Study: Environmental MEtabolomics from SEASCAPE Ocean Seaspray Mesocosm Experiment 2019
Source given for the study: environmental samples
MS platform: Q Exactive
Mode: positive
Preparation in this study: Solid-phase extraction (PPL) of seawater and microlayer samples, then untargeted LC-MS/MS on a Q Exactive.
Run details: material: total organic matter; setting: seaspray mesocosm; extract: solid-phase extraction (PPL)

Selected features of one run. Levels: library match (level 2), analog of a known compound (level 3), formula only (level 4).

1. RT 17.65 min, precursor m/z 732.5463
[57.033, 50] "C3H5O+"|[59.049, 1000] "C3H7O+"|[104.107, 66]|[115.076, 103] "C6H11O2+"|[117.091, 448] "C6H13O2+"|[184.073, 123] "C9H12O4+•"
ID: Best structure, with high confidence: PPG (12), CC(O)COC(C)COC(C)COC(C)COC(C)COC(C)COC(C)COC(C)COC(C)COC(C)COC(C)COC(C)CO (C36H74O13, [M+NH4]+). Likely class: Organooxygen compounds.
Chance of each structure for C36H74O13 [M+NH4]+: PPG (12), CC(O)COC(C)COC(C)COC(C)COC(C)COC(C)COC(C)COC(C)COC(C)COC(C)COC(C)COC(C)CO 93%; not listed 7%

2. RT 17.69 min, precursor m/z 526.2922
[79.054, 559] "C6H7+"|[81.070, 444] "C6H9+"|[86.096, 1000] "C5H12N+"|[91.054, 655] "C7H7+"|[93.070, 717] "C7H9+"|[95.085, 419] "C7H11+"|[105.070, 499] "C8H9+"|[107.085, 437] "C8H11+"|
[119.085, 613] "C9H11+"|[125.000, 538] "C2H6O4P+"|[131.085, 504] "C10H11+"|[133.101, 407] "C10H13+"|[163.015, 408] "C5H8O4P+"|[385.273, 658] "C25H37O3+"
ID: The ion is C27H45NO7P+. Likely class: Glycerophospholipids.

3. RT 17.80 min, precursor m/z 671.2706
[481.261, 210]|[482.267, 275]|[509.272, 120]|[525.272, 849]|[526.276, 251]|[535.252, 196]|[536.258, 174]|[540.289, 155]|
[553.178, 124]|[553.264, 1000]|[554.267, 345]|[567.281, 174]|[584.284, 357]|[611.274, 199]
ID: No annotation.

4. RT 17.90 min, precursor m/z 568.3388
[86.096, 265] "C5H12N+"|[104.107, 736] "C5H14NO+"|[125.000, 202] "C2H6O4P+"|[184.073, 1000] "C5H15NO4P+"
ID: lysophosphatidylcholine; LPC 22:6; C30H50NO7P; [M+H]+. Double-bond position and branching are not determined.

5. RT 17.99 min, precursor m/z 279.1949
[135.117, 252] "C10H15+"|[145.101, 383] "C11H13+"|[149.096, 205] "C10H13O+"|[159.117, 270] "C12H15+"|[163.112, 1000] "C11H15O+"|[187.148, 257] "C14H19+ loss of C3H8O3"|[191.106, 336] "C12H15O2+ loss of C5H12O"|[193.122, 308] "C12H17O2+ loss of C5H10O"|
[201.164, 375] "C15H21+ loss of C2H6O3"|[205.158, 279] "C14H21O+ loss of C3H6O2"|[219.174, 965] "C15H23O+ loss of C2H4O2"|[229.158, 334] "C16H21O+ loss of CH6O2"|[247.169, 682] "C16H23O2+ loss of CH4O"|[279.195, 587] "C17H27O3+ (precursor)"
ID: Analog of Methyl jasmonate (CCC=CCC1C(=O)CCC1CC(=O)OC); mass difference +54.0470, +C4H6. So [M+H]+ of C17H26O3. The formula is firmer than the structure.

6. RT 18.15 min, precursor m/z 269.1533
[85.028, 66] "C4H5O2+"|[125.059, 28] "C7H9O2+"|[125.096, 12] "C8H13O+"|[157.101, 16] "C12H13+"|[183.117, 15] "C14H15+ loss of C4H6O2"|[185.132, 47] "C14H17+ loss of C4H4O2"|[209.097, 12]|[209.132, 27] "C16H17+ loss of C2H4O2"|
[211.112, 37] "C15H15O+ loss of C3H6O"|[223.149, 11] "C17H19+ loss of CH2O2"|[226.135, 21] "C16H18O+•"|[227.143, 146] "C16H19O+ loss of C2H2O"|[251.144, 17]|[269.153, 1000] "C18H21O2+ (precursor)"
ID: The ion is C18H21O2+.

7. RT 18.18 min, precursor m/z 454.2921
[62.060, 50] "C2H8NO+"|[71.085, 55] "C5H11+"|[85.101, 47] "C6H13+"|[95.085, 49] "C7H11+"|[155.010, 54] "C3H8O5P+"|[239.237, 41] "C16H31O+"|[282.279, 130] "C18H36NO+"|[313.273, 1000] "C19H37O3+"
ID: Lipid: LPE 16:0 (C21H44NO7P, [M+H]+). Branching and the place of the chain on the backbone are not determined.

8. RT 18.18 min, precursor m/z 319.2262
[109.101, 172] "C8H13+"|[119.086, 86] "C9H11+"|[133.102, 86] "C10H13+"|[147.117, 733] "C11H15+"|[174.149, 107]|[191.144, 97] "C13H19O+"|[199.149, 160] "C15H19+"|[229.195, 156] "C17H25+ loss of C3H6O3"|
[231.211, 251] "C17H27+ loss of C3H4O3"|[245.153, 126] "C16H21O2+ loss of C4H10O"|[245.227, 154] "C18H29+ loss of C2H2O3"|[255.211, 775] "C19H27+ loss of CH2O2 + H2O"|[273.221, 1000] "C19H29O+ loss of CH2O2"|[301.216, 306] "C20H29O2+ loss of H2O"
ID: Ion C20H31O3+, likely [M+H]+ of C20H30O3; structure open. Likely class: Prenol lipids.

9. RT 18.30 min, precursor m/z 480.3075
[69.070, 86] "C5H9+"|[81.070, 105] "C6H9+"|[83.085, 126] "C6H11+"|[86.096, 51]|[95.085, 139] "C7H11+"|[97.101, 117] "C7H13+"|[109.101, 97] "C8H13+"|[111.116, 51] "C8H15+"|
[121.101, 119] "C9H13+"|[135.117, 118] "C10H15+"|[149.132, 66] "C11H17+"|[265.252, 60] "C18H33O+"|[308.294, 66] "C20H38NO+"|[339.289, 1000] "C21H39O3+"
ID: lysophosphatidylethanolamine; LPE 18:1; C23H46NO7P; [M+H]+. The chain is known only by its carbons and double bonds.

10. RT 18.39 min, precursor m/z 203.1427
[119.085, 18] "C9H11+ loss of C5H8O"|[133.101, 11] "C10H13+ loss of C4H6O"|[157.101, 31] "C12H13+ loss of C2H6O"|[161.132, 23] "C12H17+ loss of C2H2O"|[170.109, 52] "C13H14+•"|[185.132, 261] "C14H17+ loss of H2O"|[203.143, 1000] "C14H19O+ (precursor)"
ID: The ion is C14H19O+.

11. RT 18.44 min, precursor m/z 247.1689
[119.085, 114] "C9H11+"|[131.086, 143] "C10H11+"|[133.101, 84] "C10H13+"|[145.101, 937] "C11H13+"|[159.117, 862] "C12H15+ loss of C4H8O2"|[163.112, 163] "C11H15O+ loss of C5H8O"|[173.132, 113] "C13H17+ loss of C3H6O2"|[177.091, 79] "C11H13O2+ loss of C5H10"|
[191.107, 683] "C12H15O2+ loss of C4H8"|[201.164, 1000] "C15H21+ loss of CH2O2"|[202.167, 81]|[205.122, 236] "C13H17O2+ loss of C3H6"|[219.174, 142] "C15H23O+ loss of CO"|[247.169, 953] "C16H23O2+ (precursor)"
ID: The ion is C16H23O2+.

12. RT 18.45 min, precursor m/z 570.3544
[86.096, 111] "C5H12N+"|[104.107, 370] "C5H14NO+"|[125.000, 63] "C2H6O4P+"|[184.073, 1000] "C5H15NO4P+"|[185.077, 47]
ID: Fragments are those of a lysophosphatidylcholine. Mass fits LPC 22:5, C30H52NO7P, as [M+H]+. The chain is known only by its carbons and double bonds.

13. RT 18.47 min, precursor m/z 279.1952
[145.101, 205] "C11H13+"|[159.117, 237] "C12H15+"|[191.107, 245] "C12H15O2+ loss of C5H12O"|[201.164, 385] "C15H21+ loss of C2H6O3"|[205.122, 129] "C13H17O2+ loss of C4H10O"|[219.138, 42] "C14H19O2+ loss of C3H8O"|[219.174, 101] "C15H23O+ loss of C2H4O2"|[247.169, 1000] "C16H23O2+ loss of CH4O"|
[248.173, 74]
ID: The ion is C17H27O3+.

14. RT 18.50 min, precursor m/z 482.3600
[86.096, 114] "C5H12N+"|[104.107, 1000] "C5H14NO+"|[105.110, 58]|[125.000, 95] "C2H6O4P+"|[184.073, 400] "C5H15NO4P+"
ID: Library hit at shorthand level: LPC O-16:0 | C24H52NO6P | [M+H]+. Compound class: ether lysophosphatidylcholine.

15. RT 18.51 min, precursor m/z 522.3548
[86.096, 192] "C5H12N+"|[104.107, 613] "C5H14NO+"|[125.000, 95] "C2H6O4P+"|[184.073, 1000] "C5H15NO4P+"|[339.291, 59]
ID: Lipid: LPC 18:1 (C26H52NO7P, [M+H]+).

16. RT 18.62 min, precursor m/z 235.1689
[57.070, 21] "C4H9+"|[179.107, 219] "C11H15O2+ loss of C4H8"|[207.117, 10]|[220.125, 12]|[235.169, 1000] "C15H23O2+ (precursor)"
ID: The ion is C15H23O2+.

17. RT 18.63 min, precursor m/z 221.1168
[137.060, 81] "C8H9O2+ loss of C5H8O"|[161.096, 55] "C11H13O+ loss of C2H4O2"|[165.055, 839] "C9H9O3+ loss of C4H8"|[175.112, 43] "C12H15O+ loss of CH2O2"|[179.107, 1000] "C11H15O2+ loss of C2H2O"|[193.122, 64] "C12H17O2+ loss of CO"|[203.107, 72] "C13H15O2+ loss of H2O"|[221.117, 709] "C13H17O3+ (precursor)"
ID: The ion is C13H17O3+.

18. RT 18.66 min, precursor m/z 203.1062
[161.096, 824] "C11H13O+ loss of C2H2O"|[175.112, 180] "C12H15O+ loss of CO"|[203.106, 1000] "C13H15O2+ (precursor)"
ID: The ion is C13H15O2+.

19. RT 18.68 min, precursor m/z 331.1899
[121.101, 57] "C9H13+"|[149.060, 424] "C9H9O2+"|[149.096, 50] "C10H13O+"|[177.091, 81] "C11H13O2+"|[191.107, 124] "C12H15O2+"|[215.107, 48] "C14H15O2+"|[229.158, 65] "C16H21O+"|[271.169, 1000] "C18H23O2+ loss of C2H4O2"
ID: The ion is C20H27O4+.

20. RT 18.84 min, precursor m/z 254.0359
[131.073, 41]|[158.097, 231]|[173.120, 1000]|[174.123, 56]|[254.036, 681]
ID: No annotation.

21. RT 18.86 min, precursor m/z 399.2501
[55.054, 229] "C4H7+"|[57.070, 693] "C4H9+"|[59.049, 70] "C3H7O+"|[83.085, 527] "C6H11+"|[98.984, 669] "H4O4P+"|[101.096, 750] "C6H13O+"|[102.099, 46]|[116.995, 44]|
[125.000, 261] "C2H6O4P+"|[143.010, 673] "C2H8O5P+"|[199.073, 1000] "C6H16O5P+"|[200.077, 64]|[243.100, 45] "C8H20O6P+"|[299.160, 42]
ID: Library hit: Tri(butoxyethyl)phosphate; C18H39O7P; [M+H]+; O(CCOCCCC)P(=O)(OCCOCCCC)OCCOCCCC.

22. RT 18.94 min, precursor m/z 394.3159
[69.069, 66] "C5H9+"|[83.085, 50] "C6H11+"|[97.101, 83] "C7H13+"|[107.070, 81] "C4H11O3+"|[111.117, 117] "C8H15+"|[117.055, 1000] "C5H9O3+"|[156.032, 87]|[179.091, 188] "C7H15O5+"|
[383.999, 318]|[385.006, 85]
ID: Ion C20H44NO6+, likely [M+NH4]+ of C20H40O6; structure open.

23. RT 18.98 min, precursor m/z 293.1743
[215.179, 42] "C16H23+ loss of CH2O4"|[219.138, 1000] "C14H19O2+ loss of C3H6O2"|[233.153, 50] "C15H21O2+ loss of C2H4O2"
ID: Ion C17H25O4+, likely [M+H]+ of C17H24O4; structure open.

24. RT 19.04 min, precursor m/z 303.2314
[95.086, 110] "C7H11+"|[109.102, 105] "C8H13+"|[119.086, 95] "C9H11+"|[133.102, 99] "C10H13+"|[161.133, 86] "C12H17+"|[189.128, 88]|[191.180, 118] "C14H23+"|[205.122, 327] "C13H17O2+ loss of C7H14"|
[243.139, 93]|[257.228, 120]|[275.144, 97]|[285.222, 390] "C20H29O+ loss of H2O"|[288.152, 142]|[303.232, 1000] "C20H31O2+ (precursor)"
ID: The ion is C20H31O2+.

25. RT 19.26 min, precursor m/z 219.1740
[131.085, 8] "C10H11+ loss of C5H12O"|[135.080, 7] "C9H11O+ loss of C6H12"|[145.101, 15] "C11H13+ loss of C4H10O"|[159.080, 8]|[159.117, 20] "C12H15+ loss of C3H8O"|[173.096, 7]|[173.132, 17] "C13H17+ loss of C2H6O"|[177.091, 10]|
[187.087, 16]|[191.085, 8]|[201.091, 7]|[203.143, 102] "C14H19O+ loss of CH4"|[204.093, 22]|[219.174, 1000] "C15H23O+ (precursor)"
ID: The ion is C15H23O+.

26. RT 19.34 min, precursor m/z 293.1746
[101.059, 576] "C5H9O2+"|[129.054, 357] "C6H9O3+"|[191.107, 99] "C12H15O2+"|[219.117, 55]|[219.138, 78] "C14H19O2+ loss of C3H6O2"|[233.153, 1000] "C15H21O2+ loss of C2H4O2"|[251.047, 98]|[251.144, 79]|
[261.148, 820] "C16H21O3+ loss of CH4O"|[265.123, 68]|[265.160, 58]|[270.048, 67]|[273.035, 64]|[287.051, 63]
ID: Ion C17H25O4+, likely [M+H]+ of C17H24O4; structure open.
Chance of each structure for C17H24O4 [M+H]+: COC(=O)CCCC(=O)c1cc(C(C)C)c(OC)cc1C 11%; methyl 5-(4-ethoxy-2,3,6-trimethylphenyl)-5-oxopentanoate, CCOc1cc(C)c(C(=O)CCCC(=O)OC)c(C)c1C 6%; not listed 83%

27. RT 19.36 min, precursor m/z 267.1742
[155.086, 287] "C12H11+"|[181.101, 41] "C14H13+ loss of C5H10O"|[197.132, 100] "C15H17+ loss of C4H6O"|[207.117, 172] "C16H15+ loss of C3H8O"|[224.120, 184] "C16H16O+•"|[225.127, 1000] "C16H17O+ loss of C3H6"|[267.175, 290] "C19H23O+ (precursor)"
ID: The ion is C19H23O+.

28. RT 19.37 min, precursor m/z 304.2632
[94.065, 62] "C6H8N+"|[136.112, 47] "C9H14N+"|[220.170, 1000] "C14H22NO+ loss of C6H12"|[221.173, 121]|[262.217, 562] "C17H28NO+ loss of C3H6"|[263.220, 85]
ID: Ion C20H34NO+, likely [M+H]+ of C20H33NO; structure open. Likely class: Benzene and substituted derivatives.
Chance of each structure for C20H33NO [M+H]+: CCCCCCCC(=O)Nc1c(C(C)C)cccc1C(C)C (in silico) 16%; not listed 84%

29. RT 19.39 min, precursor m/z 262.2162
[94.065, 208] "C6H8N+"|[136.112, 106] "C9H14N+"|[220.170, 1000] "C14H22NO+ loss of C3H6"|[262.216, 271] "C17H28NO+ (precursor)"
ID: The ion is C17H28NO+.

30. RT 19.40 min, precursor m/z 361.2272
[160.112, 648] "C11H14N+"|[188.107, 1000] "C12H14NO+"|[361.228, 407] "C24H29N2O+ (precursor)"
ID: Ion C24H29N2O+, likely [M+H]+ of C24H28N2O; structure open.
Chance of each structure for C24H28N2O [M+H]+: CN1C(=CC2C(=O)C(C)(C)c3ccccc3N2C)C(C)(C)c2ccccc21 26%; CN1C2=CC3(OC2C(C)(C)c2ccccc21)N(C)c1ccccc1C3(C)C 11%; CN(C)c1ccc(C=C2CCCC(=Cc3ccc(N(C)C)cc3)C2=O)cc1 5%; not listed 58%
